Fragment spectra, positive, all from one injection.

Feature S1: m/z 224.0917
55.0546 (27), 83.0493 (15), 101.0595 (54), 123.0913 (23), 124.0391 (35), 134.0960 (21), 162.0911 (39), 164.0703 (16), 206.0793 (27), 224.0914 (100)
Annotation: Best ion formula, uncertain: C11H14NO4+. Confidence 0.50. Retention time: 0.4 min.
Annotated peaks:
  m/z 55.0546 C4H7+
  m/z 83.0493 C5H7O+
  m/z 101.0595 C5H9O2+
  m/z 124.0391 C6H6NO2+
  m/z 134.0960 C9H12N+
  m/z 162.0911 C10H12NO+
  m/z 164.0703 C9H10NO2+
  m/z 224.0914 C11H14NO4+ precursor

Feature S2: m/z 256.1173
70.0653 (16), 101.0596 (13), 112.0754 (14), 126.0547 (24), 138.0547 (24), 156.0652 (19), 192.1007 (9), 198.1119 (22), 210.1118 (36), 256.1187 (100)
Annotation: Best ion formula, uncertain: C12H18NO5+. Class: Carboxylic acids and derivatives. Confidence 0.70. Retention time: 0.5 min.
Annotated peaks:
  m/z 70.0653 C4H8N+
  m/z 101.0596 C5H9O2+
  m/z 112.0754 C6H10NO+
  m/z 126.0547 C6H8NO2+
  m/z 138.0547 C7H8NO2+
  m/z 156.0652 C7H10NO3+
  m/z 192.1007 C11H14NO2+
  m/z 198.1119 C10H16NO3+
  m/z 210.1118 C11H16NO3+
  m/z 256.1187 C12H18NO5+ precursor

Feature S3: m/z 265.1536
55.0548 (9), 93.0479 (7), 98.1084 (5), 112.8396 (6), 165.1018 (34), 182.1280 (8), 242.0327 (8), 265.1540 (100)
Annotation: Composition C14H21N2O3+; not identified further. Confidence 0.92. Retention time: 0.7 min.
Annotated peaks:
  m/z 55.0548 C4H7+
  m/z 165.1018 C9H13N2O+
  m/z 265.1540 C14H21N2O3+ precursor

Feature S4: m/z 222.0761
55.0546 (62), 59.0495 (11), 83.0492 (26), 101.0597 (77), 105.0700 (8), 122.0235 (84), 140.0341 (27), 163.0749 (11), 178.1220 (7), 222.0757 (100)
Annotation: Ion C11H12NO4+; neutral C11H11NO4, RDBE 7; structure open. Retention time: 2.3 min.
Annotated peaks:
  m/z 55.0546 C4H7+
  m/z 59.0495 C3H7O+
  m/z 83.0492 C5H7O+
  m/z 101.0597 C5H9O2+
  m/z 105.0700 C8H9+
  m/z 122.0235 C6H4NO2+
  m/z 140.0341 C6H6NO3+
  m/z 163.0749 C10H11O2+
  m/z 222.0757 C11H12NO4+ precursor

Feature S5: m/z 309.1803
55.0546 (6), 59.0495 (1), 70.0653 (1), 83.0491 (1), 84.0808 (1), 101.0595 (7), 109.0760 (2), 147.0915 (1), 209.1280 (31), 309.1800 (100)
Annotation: Best ion formula, uncertain: C16H25N2O4+. Confidence 0.58. Retention time: 2.3 min.
Annotated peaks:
  m/z 55.0546 C4H7+
  m/z 83.0491 C5H7O+
  m/z 101.0595 C5H9O2+
  m/z 109.0760 C6H9N2+
  m/z 209.1280 C11H17N2O2+
  m/z 309.1800 C16H25N2O4+ precursor

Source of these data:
Sample origin: Rattus norvegicus
MS platform: Q Exactive
Preparation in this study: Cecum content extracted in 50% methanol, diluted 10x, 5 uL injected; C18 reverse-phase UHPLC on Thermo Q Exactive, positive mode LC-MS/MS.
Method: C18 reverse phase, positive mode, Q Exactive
Material: cecum
Setting: site MI
Extract: 50% MeOH
Data set: CMI - SEED - Cecum Metabolomics
Repository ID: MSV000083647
